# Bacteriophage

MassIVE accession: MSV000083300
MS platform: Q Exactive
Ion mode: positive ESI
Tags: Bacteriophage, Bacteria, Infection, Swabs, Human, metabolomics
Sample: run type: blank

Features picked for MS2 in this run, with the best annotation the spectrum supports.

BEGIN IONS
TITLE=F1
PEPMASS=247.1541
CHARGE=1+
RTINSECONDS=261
57.0704 191 C4H9+
59.0496 166 C3H7O+
71.0130 200 C3H3O2+
89.0234 999 C3H5O3+
107.0853 134 C8H11+
119.0853 136 C9H11+
133.1010 133 C10H13+
145.1010 169 C11H13+
149.0962 137 C10H13O+
187.1117 374
END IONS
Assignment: Likely formula C12H22O5 ([M+H]+, ion C12H23O5+). Estimated probability 0.96.
Structure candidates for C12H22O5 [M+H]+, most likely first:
dibutyl (s)-malate, CCCCOC(=O)CC(O)C(=O)OCCCC, p=0.23
none of these, p=0.77

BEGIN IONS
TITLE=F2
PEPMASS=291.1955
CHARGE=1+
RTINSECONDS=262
57.0704 165 C4H9+
81.0701 167 C6H9+
85.0650 160 C5H9O+
93.0699 187 C7H9+
95.0855 174 C7H11+
99.0804 180 C6H11O+
149.0598 211 C9H9O2+
245.1904 193 C17H25O+
273.1851 375 C18H25O2+
291.1952 999 C18H27O3+ precursor
END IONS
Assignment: The ion is C18H27O3+. Estimated probability 1.00.

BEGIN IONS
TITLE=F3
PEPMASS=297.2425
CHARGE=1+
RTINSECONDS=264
57.0704 349 C4H9+
67.0546 488 C5H7+
81.0701 865 C6H9+
93.0700 354 C7H9+
95.0855 839 C7H11+
109.1012 573 C8H13+
121.1012 466 C9H13+
135.1168 391 C10H15+
261.2212 357 C18H29O+
279.2319 999 C18H31O2+
END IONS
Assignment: The ion is C18H33O3+. Estimated probability 1.00.
